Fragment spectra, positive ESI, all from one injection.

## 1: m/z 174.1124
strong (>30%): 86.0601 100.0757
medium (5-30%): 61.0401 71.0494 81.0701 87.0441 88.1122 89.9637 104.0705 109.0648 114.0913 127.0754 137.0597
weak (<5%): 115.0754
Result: Ion C8H16NO3+, likely [M+H]+ of C8H15NO3; structure open. (p = 0.95). Observed at 0.9 min.
Assigned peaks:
  127.0754 C7H11O2+ loss of CH5NO
  115.0754 C6H11O2+ loss of C2H5NO
  114.0913 C6H12NO+ loss of C2H4O2
  109.0648 C7H9O+ loss of CH7NO2
  104.0705 C4H10NO2+ loss of C4H6O
  100.0757 C5H10NO+ loss of C3H6O2
  88.1122 C5H14N+ loss of C3H2O3
  87.0441 C4H7O2+ loss of C4H9NO
  86.0601 C4H8NO+ loss of C4H8O2
  81.0701 C6H9+ loss of C2H7NO3
  71.0494 C4H7O+

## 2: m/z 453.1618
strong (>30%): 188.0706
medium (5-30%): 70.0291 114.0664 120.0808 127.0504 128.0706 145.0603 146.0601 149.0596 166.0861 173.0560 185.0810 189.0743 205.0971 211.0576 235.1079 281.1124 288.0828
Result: Ion C19H25N4O9+, likely [M+H]+ of C19H24N4O9; structure open. (p = 0.97). Observed at 0.9 min.
Possible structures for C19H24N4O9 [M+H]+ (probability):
  NCC(=O)NC(CC(=O)O)C(=O)NC(CC(=O)O)C(=O)NC(Cc1ccccc1)C(=O)O (in silico) (7%)
  NC(CC(=O)O)C(=O)NCC(=O)NC(CC(=O)O)C(=O)NC(Cc1ccccc1)C(=O)O (in silico) (4%)
  not listed (89%)
Assigned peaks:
  288.0828 C10H14N3O7+
  281.1124 C13H17N2O5+
  235.1079 C12H15N2O3+
  205.0971 C11H13N2O2+
  188.0706 C11H10NO2+
  185.0810 C9H13O4+
  173.0560 C6H9N2O4+
  166.0861 C9H12NO2+
  149.0596 C9H9O2+
  146.0601 C9H8NO+
  145.0603 C5H9N2O3+
  128.0706 C6H10NO2+
  127.0504 C5H7N2O2+
  120.0808 C8H10N+
  114.0664 C4H8N3O+
  70.0291 C3H4NO+

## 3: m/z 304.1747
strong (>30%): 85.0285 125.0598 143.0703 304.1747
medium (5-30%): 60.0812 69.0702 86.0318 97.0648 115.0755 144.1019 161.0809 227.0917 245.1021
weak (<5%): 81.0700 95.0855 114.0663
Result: Fragments are those of a acylcarnitine. Mass fits CAR 7:1;O2, C14H25NO6, as [M+H]+. Only the carbons, unsaturation and extra oxygens of the chain are known. Observed at 0.9 min.
Assigned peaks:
  304.1747 C14H26NO6+ (precursor)
  245.1021 C11H17O6+ loss of C3H9N
  227.0917 C11H15O5+ loss of C3H11NO
  161.0809 C7H13O4+
  144.1019 C7H14NO2+
  143.0703 C7H11O3+
  125.0598 C7H9O2+
  115.0755 C6H11O2+
  97.0648 C6H9O+
  95.0855 C7H11+
  85.0285 C4H5O2+
  81.0700 C6H9+
  69.0702 C5H9+
  60.0812 C3H10N+

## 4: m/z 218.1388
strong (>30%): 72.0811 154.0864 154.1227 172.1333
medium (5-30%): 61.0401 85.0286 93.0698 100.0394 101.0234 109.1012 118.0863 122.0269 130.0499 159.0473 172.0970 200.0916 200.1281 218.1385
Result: Composition C10H20NO4+; not identified further. Likely class: Carboxylic acids and derivatives. (p = 1.00). Observed at 0.9 min.
Assigned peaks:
  218.1385 C10H20NO4+ (precursor)
  200.1281 C10H18NO3+ loss of H2O
  172.1333 C9H18NO2+ loss of CH2O2
  172.0970 C8H14NO3+ loss of C2H6O
  154.1227 C9H16NO+ loss of CH2O2 + H2O
  154.0864 C8H12NO2+ loss of C2H8O2
  130.0499 C5H8NO3+ loss of C5H12O
  118.0863 C5H12NO2+
  109.1012 C8H13+
  101.0234 C4H5O3+
  100.0394 C4H6NO2+
  93.0698 C7H9+
  85.0286 C4H5O2+
  72.0811 C4H10N+

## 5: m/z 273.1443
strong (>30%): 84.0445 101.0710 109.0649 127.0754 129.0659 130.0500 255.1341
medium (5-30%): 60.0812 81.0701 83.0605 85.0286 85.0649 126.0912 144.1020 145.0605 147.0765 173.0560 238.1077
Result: Composition C12H21N2O5+; not identified further. Likely class: Carboxylic acids and derivatives. (p = 1.00). Observed at 0.9 min.
Assigned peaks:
  255.1341 C12H19N2O4+ loss of H2O
  238.1077 C12H16NO4+ loss of H2O + NH3
  173.0560 C6H9N2O4+
  147.0765 C5H11N2O3+
  145.0605 C5H9N2O3+
  144.1020 C7H14NO2+
  130.0500 C5H8NO3+
  129.0659 C5H9N2O2+
  127.0754 C7H11O2+
  126.0912 C7H12NO+
  109.0649 C7H9O+
  101.0710 C4H9N2O+
  85.0649 C5H9O+
  85.0286 C4H5O2+
  84.0445 C4H6NO+
  83.0605 C4H7N2+
  81.0701 C6H9+
  60.0812 C3H10N+

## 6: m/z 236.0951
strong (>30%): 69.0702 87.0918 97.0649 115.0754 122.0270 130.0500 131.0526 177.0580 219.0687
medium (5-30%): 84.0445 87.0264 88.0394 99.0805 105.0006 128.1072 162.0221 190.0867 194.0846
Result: Ion C9H18NO4S+, likely [M+H]+ of C9H17NO4S; structure open. Likely class: Carboxylic acids and derivatives. (p = 0.95). Observed at 1.0 min.
Possible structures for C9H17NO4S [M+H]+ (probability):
  2-acetamido-3-(4-hydroxybutan-2-ylsulfanyl)propanoic acid, CC(=O)NC(CSC(C)CCO)C(=O)O (12%)
  CC(=O)NC(CSCC(C)CO)C(=O)O (5%)
  not listed (83%)
Assigned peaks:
  219.0687 C9H15O4S+ loss of NH3
  194.0846 C7H16NO3S+ loss of C2H2O
  177.0580 C7H13O3S+ loss of C2H5NO
  162.0221 C5H8NO3S+ loss of C4H10O
  131.0526 C6H11OS+
  130.0500 C5H8NO3+
  128.1072 C7H14NO+
  122.0270 C3H8NO2S+
  115.0754 C6H11O2+
  105.0006 C3H5O2S+
  99.0805 C6H11O+
  97.0649 C6H9O+
  88.0394 C3H6NO2+
  87.0264 C4H7S+
  84.0445 C4H6NO+
  69.0702 C5H9+

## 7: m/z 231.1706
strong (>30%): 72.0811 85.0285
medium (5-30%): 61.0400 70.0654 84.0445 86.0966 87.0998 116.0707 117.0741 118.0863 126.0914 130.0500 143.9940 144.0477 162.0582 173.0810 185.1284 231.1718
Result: Ion C11H23N2O3+, likely [M+H]+ of C11H22N2O3; structure open. Likely class: Carboxylic acids and derivatives. (p = 0.97). Observed at 1.0 min.
Possible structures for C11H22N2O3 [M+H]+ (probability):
  ValylIsoleucine, CCC(C)C(NC(=O)C(N)C(C)C)C(=O)O (7%)
  Valylleucine, CC(C)CC(NC(=O)C(N)C(C)C)C(=O)O (4%)
  Leucylvaline, CC(C)CC(N)C(=O)NC(C(=O)O)C(C)C (3%)
  not listed (86%)
Assigned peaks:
  231.1718 C11H23N2O3+ (precursor)
  185.1284 C9H17N2O2+ loss of C2H6O
  130.0500 C5H8NO3+
  126.0914 C7H12NO+
  118.0863 C5H12NO2+
  116.0707 C5H10NO2+
  86.0966 C5H12N+
  85.0285 C4H5O2+
  84.0445 C4H6NO+
  72.0811 C4H10N+
  70.0654 C4H8N+

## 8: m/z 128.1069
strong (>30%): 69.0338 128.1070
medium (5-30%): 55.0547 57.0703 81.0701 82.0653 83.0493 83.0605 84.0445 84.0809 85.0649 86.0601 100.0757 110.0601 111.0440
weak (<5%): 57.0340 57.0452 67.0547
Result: Composition C7H14NO+; not identified further. (p = 0.97). Observed at 1.0 min.
Assigned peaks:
  128.1070 C7H14NO+ (precursor)
  100.0757 C5H10NO+ loss of C2H4
  86.0601 C4H8NO+ loss of C3H6
  85.0649 C5H9O+ loss of C2H5N
  84.0809 C5H10N+ loss of C2H4O
  84.0445 C4H6NO+ loss of C3H8
  83.0493 C5H7O+ loss of C2H7N
  82.0653 C5H8N+ loss of C2H6O
  81.0701 C6H9+ loss of CH5NO
  69.0338 C4H5O+ loss of C3H9N
  67.0547 C5H7+ loss of C2H7NO
  57.0703 C4H9+ loss of C3H5NO
  57.0340 C3H5O+ loss of C4H9N
  55.0547 C4H7+ loss of C3H7NO

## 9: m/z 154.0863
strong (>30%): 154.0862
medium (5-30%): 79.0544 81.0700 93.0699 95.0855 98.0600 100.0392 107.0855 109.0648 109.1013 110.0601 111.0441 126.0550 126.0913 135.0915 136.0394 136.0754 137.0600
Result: Best ion formula, uncertain: C8H12NO2+. (p = 0.87). Observed at 1.0 min.
Assigned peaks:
  154.0862 C8H12NO2+ (precursor)
  137.0600 C8H9O2+ loss of NH3
  136.0754 C8H10NO+ loss of H2O
  126.0913 C7H12NO+ loss of CO
  126.0550 C6H8NO2+ loss of C2H4
  111.0441 C6H7O2+ loss of C2H5N
  110.0601 C6H8NO+ loss of C2H4O
  109.0648 C7H9O+ loss of CH3NO
  100.0392 C4H6NO2+ loss of C4H6
  98.0600 C5H8NO+ loss of C3H4O
  95.0855 C7H11+ loss of CHNO2
  93.0699 C7H9+ loss of CH3NO2
  81.0700 C6H9+ loss of C2H3NO2
  79.0544 C6H7+ loss of C2H5NO2

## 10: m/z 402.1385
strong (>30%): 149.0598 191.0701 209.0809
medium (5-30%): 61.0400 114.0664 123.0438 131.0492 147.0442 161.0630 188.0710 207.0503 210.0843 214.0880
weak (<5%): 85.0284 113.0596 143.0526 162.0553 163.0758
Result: Ion C17H24NO10+, likely [M+NH4]+ of C17H20O10; structure open. (p = 0.96). Observed at 1.0 min.
Possible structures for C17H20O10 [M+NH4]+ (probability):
  O=C1CCC(Cc2ccc(O)c(OC3OC(C(=O)O)C(O)C(O)C3O)c2)O1 (18%)
  O=C1CCC(Cc2ccc(OC3OC(C(=O)O)C(O)C(O)C3O)c(O)c2)O1 (10%)
  not listed (72%)
Assigned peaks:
  209.0809 C11H13O4+
  207.0503 C7H11O7+
  191.0701 C11H11O3+
  188.0710 C11H10NO2+
  163.0758 C10H11O2+
  162.0553 C9H8NO2+
  149.0598 C9H9O2+
  147.0442 C9H7O2+
  131.0492 C9H7O+
  123.0438 C7H7O2+
  113.0596 C6H9O2+
  85.0284 C4H5O2+

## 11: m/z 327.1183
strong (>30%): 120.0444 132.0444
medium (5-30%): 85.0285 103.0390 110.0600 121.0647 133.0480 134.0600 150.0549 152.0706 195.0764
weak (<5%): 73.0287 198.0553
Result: Ion C14H19N2O7+, likely [M+H]+ of C14H18N2O7; structure open. (p = 0.93). Observed at 1.0 min.
Assigned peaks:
  198.0553 C12H8NO2+
  195.0764 C9H11N2O3+
  152.0706 C8H10NO2+
  150.0549 C8H8NO2+
  134.0600 C8H8NO+
  132.0444 C8H6NO+
  121.0647 C8H9O+
  120.0444 C7H6NO+
  110.0600 C6H8NO+
  103.0390 C4H7O3+
  85.0285 C4H5O2+
  73.0287 C3H5O2+

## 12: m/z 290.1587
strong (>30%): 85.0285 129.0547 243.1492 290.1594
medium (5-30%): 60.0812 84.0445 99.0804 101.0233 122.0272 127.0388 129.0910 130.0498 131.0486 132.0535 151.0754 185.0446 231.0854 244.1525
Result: Fragments are those of a acylcarnitine. Mass fits CAR 6:1;O2, C13H23NO6, as [M+H]+. Observed at 1.0 min.
Assigned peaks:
  290.1594 C13H24NO6+ (precursor)
  231.0854 C10H15O6+ loss of C3H9N
  151.0754 C9H11O2+
  131.0486 C9H7O+
  130.0498 C5H8NO3+
  129.0910 C7H13O2+
  129.0547 C6H9O3+
  127.0388 C6H7O3+
  101.0233 C4H5O3+
  99.0804 C6H11O+
  85.0285 C4H5O2+
  84.0445 C4H6NO+
  60.0812 C3H10N+

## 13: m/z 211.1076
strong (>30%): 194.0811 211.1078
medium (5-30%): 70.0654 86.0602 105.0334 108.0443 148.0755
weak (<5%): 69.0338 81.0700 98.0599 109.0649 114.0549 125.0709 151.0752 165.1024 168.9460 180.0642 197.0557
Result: Ion C10H15N2O3+, likely [M+H]+ of C10H14N2O3; structure open. (p = 0.78). Observed at 1.0 min.
Assigned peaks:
  211.1078 C10H15N2O3+ (precursor)
  194.0811 C10H12NO3+ loss of NH3
  165.1024 C9H13N2O+ loss of CH2O2
  151.0752 C9H11O2+ loss of CH4N2O
  148.0755 C9H10NO+ loss of CH5NO2
  125.0709 C6H9N2O+ loss of C4H6O2
  114.0549 C5H8NO2+ loss of C5H7NO
  109.0649 C7H9O+
  108.0443 C6H6NO+
  105.0334 C7H5O+
  98.0599 C5H8NO+
  86.0602 C4H8NO+
  81.0700 C6H9+
  70.0654 C4H8N+
  69.0338 C4H5O+

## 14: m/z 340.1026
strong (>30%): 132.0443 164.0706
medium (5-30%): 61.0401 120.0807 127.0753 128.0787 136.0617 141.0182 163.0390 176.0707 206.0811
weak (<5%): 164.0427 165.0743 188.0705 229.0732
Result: Ion C15H18NO8+, likely [M+H]+ of C15H17NO8; structure open. (p = 0.98). Observed at 1.0 min.
Assigned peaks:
  206.0811 C11H12NO3+
  188.0705 C11H10NO2+
  176.0707 C10H10NO2+
  164.0706 C9H10NO2+
  163.0390 C9H7O3+
  141.0182 C6H5O4+
  132.0443 C8H6NO+
  127.0753 C7H11O2+
  120.0807 C8H10N+

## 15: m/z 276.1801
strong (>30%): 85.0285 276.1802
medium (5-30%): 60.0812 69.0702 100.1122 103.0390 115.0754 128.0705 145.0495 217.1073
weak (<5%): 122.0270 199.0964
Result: CAR 6:0;O, C13H25NO5, [M+H]+; acylcarnitine by its class-specific fragments. Only the carbons, unsaturation and extra oxygens of the chain are known. Observed at 1.0 min.
Assigned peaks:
  276.1802 C13H26NO5+ (precursor)
  217.1073 C10H17O5+ loss of C3H9N
  199.0964 C10H15O4+ loss of C3H11NO
  145.0495 C6H9O4+
  128.0705 C6H10NO2+
  115.0754 C6H11O2+
  103.0390 C4H7O3+
  100.1122 C6H14N+
  85.0285 C4H5O2+
  69.0702 C5H9+
  60.0812 C3H10N+

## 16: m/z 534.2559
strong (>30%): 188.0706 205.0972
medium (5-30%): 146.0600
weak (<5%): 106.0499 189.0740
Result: Composition C25H36N5O8+; not identified further. (p = 0.90). Observed at 1.0 min.
Assigned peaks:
  205.0972 C11H13N2O2+
  188.0706 C11H10NO2+
  146.0600 C9H8NO+
  106.0499 C3H8NO3+

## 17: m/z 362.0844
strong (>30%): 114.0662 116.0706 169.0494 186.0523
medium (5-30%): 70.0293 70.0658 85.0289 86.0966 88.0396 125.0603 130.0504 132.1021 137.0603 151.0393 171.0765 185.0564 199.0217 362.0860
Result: Ion C15H17NNaO8+, likely [M+Na]+ of C15H17NO8; structure open. Another ion of the same compound would help confirm this. (p = 0.93). Observed at 1.0 min.
Assigned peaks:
  362.0860 C15H17NNaO8+ (precursor)
  199.0217 C6H8NaO6+
  186.0523 C9H9NNaO2+
  185.0564 C10H10NaO2+
  169.0494 C8H9O4+
  151.0393 C8H7O3+
  137.0603 C8H9O2+
  130.0504 C5H8NO3+
  125.0603 C7H9O2+
  116.0706 C5H10NO2+
  88.0396 C3H6NO2+
  86.0966 C5H12N+
  85.0289 C4H5O2+
  70.0658 C4H8N+
  70.0293 C3H4NO+

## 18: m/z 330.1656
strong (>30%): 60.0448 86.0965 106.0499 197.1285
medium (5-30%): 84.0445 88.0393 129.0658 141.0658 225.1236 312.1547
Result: Composition C14H24N3O6+; not identified further. Likely class: Carboxylic acids and derivatives. (p = 1.00). Observed at 1.0 min.
Possible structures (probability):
  Glu-Leu-Ser, CC(C)CC(NC(=O)C(N)CCC(=O)O)C(=O)NC(CO)C(=O)O as [M+H-H2O]+ (12%)
  CC(C)CC(NC(=O)C1CCC(=O)N1)C(=O)NC(CO)C(=O)O as [M+H]+ (in silico) (7%)
  Glu-Ile-Ser, CCC(C)C(NC(=O)C(N)CCC(=O)O)C(=O)NC(CO)C(=O)O as [M+H-H2O]+ (4%)
  not listed (77%)
Assigned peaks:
  312.1547 C14H22N3O5+ loss of H2O
  225.1236 C11H17N2O3+
  197.1285 C10H17N2O2+
  141.0658 C6H9N2O2+
  129.0658 C5H9N2O2+
  106.0499 C3H8NO3+
  88.0393 C3H6NO2+
  86.0965 C5H12N+
  84.0445 C4H6NO+
  60.0448 C2H6NO+

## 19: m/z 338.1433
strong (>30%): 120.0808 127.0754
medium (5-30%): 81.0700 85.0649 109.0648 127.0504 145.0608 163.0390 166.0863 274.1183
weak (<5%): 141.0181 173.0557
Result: Composition C13H24NO9+; not identified further. (p = 0.95). Observed at 1.0 min.
Assigned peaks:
  166.0863 C9H12NO2+
  163.0390 C9H7O3+
  141.0181 C6H5O4+
  127.0754 C7H11O2+
  109.0648 C7H9O+
  85.0649 C5H9O+
  81.0700 C6H9+

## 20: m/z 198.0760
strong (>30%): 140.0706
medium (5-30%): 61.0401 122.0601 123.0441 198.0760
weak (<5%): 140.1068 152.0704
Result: Ion C9H12NO4+, likely [M+H]+ of C9H11NO4; structure open. (p = 0.94). Observed at 1.0 min.
Possible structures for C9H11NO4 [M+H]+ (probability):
  2-hydroxy-N-(2-hydroxy-4-methoxyphenyl)acetamide, COc1ccc(NC(=O)CO)c(O)c1 (16%)
  COc1ccc(O)c(NC(=O)CO)c1 (in silico) (3%)
  not listed (81%)
Assigned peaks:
  198.0760 C9H12NO4+ (precursor)
  152.0704 C8H10NO2+ loss of CH2O2
  140.0706 C7H10NO2+ loss of C2H2O2
  123.0441 C7H7O2+ loss of C2H5NO2
  122.0601 C7H8NO+ loss of C2H4O3

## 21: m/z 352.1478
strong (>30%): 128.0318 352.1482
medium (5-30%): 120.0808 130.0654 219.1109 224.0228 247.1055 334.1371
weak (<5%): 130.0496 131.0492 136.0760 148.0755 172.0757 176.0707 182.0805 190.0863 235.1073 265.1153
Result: Ion C14H23N3NaO6+, likely [M+Na]+ of C14H23N3O6; structure open. (p = 0.92). Observed at 1.1 min.
Assigned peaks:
  352.1482 C14H23N3NaO6+ (precursor)
  334.1371 C14H21N3NaO5+ loss of H2O
  265.1153 C11H18N2NaO4+ loss of C3H5NO2
  247.1055 C11H16N2NaO3+
  235.1073 C12H15N2O3+
  219.1109 C10H16N2NaO2+
  190.0863 C11H12NO2+
  182.0805 C9H12NO3+
  176.0707 C10H10NO2+
  172.0757 C11H10NO+
  148.0755 C9H10NO+
  136.0760 C8H10NO+
  131.0492 C9H7O+
  130.0654 C9H8N+
  130.0496 C5H8NO3+
  128.0318 C3H7NNaO3+
  120.0808 C8H10N+

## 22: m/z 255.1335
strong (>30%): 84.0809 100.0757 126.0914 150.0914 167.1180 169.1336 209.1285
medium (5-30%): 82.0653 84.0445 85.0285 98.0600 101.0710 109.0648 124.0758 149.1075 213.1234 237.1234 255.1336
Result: Ion C12H19N2O4+, likely [M+H]+ of C12H18N2O4; structure open. Likely class: Carboxylic acids and derivatives. (p = 0.78). Observed at 1.1 min.
Possible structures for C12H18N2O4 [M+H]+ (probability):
  CC#CC(=O)NCCCCC(NC(C)=O)C(=O)O (in silico) (10%)
  2-acetamido-6-(5-oxo-2H-pyrrol-1-yl)hexanoic acid, CC(=O)NC(CCCCN1CC=CC1=O)C(=O)O (7%)
  not listed (83%)
Assigned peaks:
  255.1336 C12H19N2O4+ (precursor)
  237.1234 C12H17N2O3+ loss of H2O
  213.1234 C10H17N2O3+ loss of C2H2O
  209.1285 C11H17N2O2+ loss of CH2O2
  169.1336 C9H17N2O+ loss of C3H2O3
  167.1180 C9H15N2O+ loss of C3H4O3
  150.0914 C9H12NO+
  149.1075 C9H13N2+
  126.0914 C7H12NO+
  124.0758 C7H10NO+
  109.0648 C7H9O+
  101.0710 C4H9N2O+
  100.0757 C5H10NO+
  98.0600 C5H8NO+
  85.0285 C4H5O2+
  84.0809 C5H10N+
  84.0445 C4H6NO+
  82.0653 C5H8N+

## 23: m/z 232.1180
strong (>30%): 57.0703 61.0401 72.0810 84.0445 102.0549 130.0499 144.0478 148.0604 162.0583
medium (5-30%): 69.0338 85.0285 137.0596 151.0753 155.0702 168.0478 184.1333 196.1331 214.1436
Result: Ion C10H18NO5+, likely [M+H]+ of C10H17NO5; structure open. Likely class: Carboxylic acids and derivatives. (p = 0.98). Observed at 1.1 min.
Possible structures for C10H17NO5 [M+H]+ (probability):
  CC(C)CC(=O)NC(CCC(=O)O)C(=O)O (19%)
  2-(2-methylbutanoylamino)pentanedioic acid, CCC(C)C(=O)NC(CCC(=O)O)C(=O)O (10%)
  not listed (71%)
Assigned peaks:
  155.0702 C8H11O3+ loss of C2H7NO2
  151.0753 C9H11O2+ loss of CH7NO3
  148.0604 C5H10NO4+ loss of C5H8O
  137.0596 C8H9O2+ loss of C2H9NO3
  130.0499 C5H8NO3+
  102.0549 C4H8NO2+
  85.0285 C4H5O2+
  84.0445 C4H6NO+
  72.0810 C4H10N+
  69.0338 C4H5O+
  57.0703 C4H9+

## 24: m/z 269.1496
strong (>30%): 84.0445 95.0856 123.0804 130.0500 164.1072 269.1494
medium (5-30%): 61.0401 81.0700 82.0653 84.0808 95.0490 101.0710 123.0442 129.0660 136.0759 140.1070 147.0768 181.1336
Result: Ion C13H21N2O4+, likely [M+H]+ of C13H20N2O4; structure open. Likely class: Carboxylic acids and derivatives. (p = 0.78). Observed at 1.1 min.
Assigned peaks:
  269.1494 C13H21N2O4+ (precursor)
  181.1336 C10H17N2O+ loss of C3H4O3
  164.1072 C10H14NO+
  147.0768 C5H11N2O3+
  140.1070 C8H14NO+
  136.0759 C8H10NO+
  130.0500 C5H8NO3+
  129.0660 C5H9N2O2+
  123.0804 C8H11O+
  123.0442 C7H7O2+
  101.0710 C4H9N2O+
  95.0856 C7H11+
  95.0490 C6H7O+
  84.0808 C5H10N+
  84.0445 C4H6NO+
  82.0653 C5H8N+
  81.0700 C6H9+

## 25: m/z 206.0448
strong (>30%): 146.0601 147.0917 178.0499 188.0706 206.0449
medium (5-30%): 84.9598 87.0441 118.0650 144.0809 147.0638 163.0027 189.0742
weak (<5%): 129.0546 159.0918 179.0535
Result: Ion C10H8NO4+, likely [M+H]+ of C10H7NO4; structure open. (p = 0.97). Observed at 1.1 min.
Possible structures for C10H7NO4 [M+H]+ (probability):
  xanthurenic acid, O=C(O)c1cc(O)c2cccc(O)c2n1 (22%)
  6-hydroxykynurenic acid, O=C(O)c1cc(=O)c2cc(O)ccc2[nH]1 (4%)
  not listed (74%)
Assigned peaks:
  206.0449 C10H8NO4+ (precursor)
  178.0499 C9H8NO3+ loss of CO
  118.0650 C8H8N+ loss of C2O4

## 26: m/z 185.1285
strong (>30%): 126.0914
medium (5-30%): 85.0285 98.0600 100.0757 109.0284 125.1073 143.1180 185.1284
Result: Composition C9H17N2O2+; not identified further. (p = 0.93). Observed at 1.1 min.
Assigned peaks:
  185.1284 C9H17N2O2+ (precursor)
  143.1180 C7H15N2O+ loss of C2H2O
  126.0914 C7H12NO+ loss of C2H5NO
  125.1073 C7H13N2+ loss of C2H4O2
  100.0757 C5H10NO+ loss of C4H7NO
  98.0600 C5H8NO+ loss of C4H9NO
  85.0285 C4H5O2+

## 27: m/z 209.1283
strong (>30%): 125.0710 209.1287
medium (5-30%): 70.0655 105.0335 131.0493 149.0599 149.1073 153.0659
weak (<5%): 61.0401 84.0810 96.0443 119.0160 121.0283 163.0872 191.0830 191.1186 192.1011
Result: Best ion formula, uncertain: C11H17N2O2+. (p = 0.86). Observed at 1.1 min.
Assigned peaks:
  209.1287 C11H17N2O2+ (precursor)
  192.1011 C11H14NO2+ loss of NH3
  191.1186 C11H15N2O+ loss of H2O
  163.0872 C9H11N2O+ loss of C2H6O
  153.0659 C7H9N2O2+ loss of C4H8
  149.1073 C9H13N2+ loss of C2H4O2
  149.0599 C9H9O2+ loss of C2H8N2
  131.0493 C9H7O+ loss of C2H10N2O
  125.0710 C6H9N2O+ loss of C5H8O
  121.0283 C7H5O2+ loss of C4H12N2
  105.0335 C7H5O+
  96.0443 C5H6NO+
  84.0810 C5H10N+
  70.0655 C4H8N+

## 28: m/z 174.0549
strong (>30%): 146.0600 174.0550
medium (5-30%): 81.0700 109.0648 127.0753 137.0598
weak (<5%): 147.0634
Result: Ion C10H8NO2+, likely [M+H]+ of C10H7NO2; structure open. (p = 0.98). Observed at 1.1 min.
Assigned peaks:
  174.0550 C10H8NO2+ (precursor)
  146.0600 C9H8NO+ loss of CO

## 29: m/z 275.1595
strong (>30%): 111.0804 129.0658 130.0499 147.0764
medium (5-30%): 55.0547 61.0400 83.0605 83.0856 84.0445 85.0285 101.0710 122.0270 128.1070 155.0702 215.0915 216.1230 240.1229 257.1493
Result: Ion C12H23N2O5+, likely [M+H]+ of C12H22N2O5; structure open. Likely class: Carboxylic acids and derivatives. (p = 0.99). Observed at 1.1 min.
Possible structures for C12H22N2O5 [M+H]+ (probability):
  N(2)-(3-hydroxy-3-methylhexanoyl)-glutamine, CCCC(C)(O)CC(=O)NC(CCC(N)=O)C(=O)O (6%)
  5-amino-2-(3-hydroxyheptanoylamino)-5-oxopentanoic acid, CCCCC(O)CC(=O)NC(CCC(N)=O)C(=O)O (in silico) (4%)
  not listed (90%)
Assigned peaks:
  257.1493 C12H21N2O4+ loss of H2O
  240.1229 C12H18NO4+ loss of H2O + NH3
  216.1230 C10H18NO4+ loss of C2H5NO
  215.0915 C10H15O5+ loss of C2H8N2
  155.0702 C8H11O3+
  147.0764 C5H11N2O3+
  130.0499 C5H8NO3+
  129.0658 C5H9N2O2+
  128.1070 C7H14NO+
  111.0804 C7H11O+
  101.0710 C4H9N2O+
  85.0285 C4H5O2+
  84.0445 C4H6NO+
  83.0856 C6H11+
  83.0605 C4H7N2+
  55.0547 C4H7+

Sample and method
Organism or sample type: Homo sapiens
MS platform: Q Exactive
Sample: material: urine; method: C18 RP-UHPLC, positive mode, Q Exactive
Study: IIN - Seed Urine Data
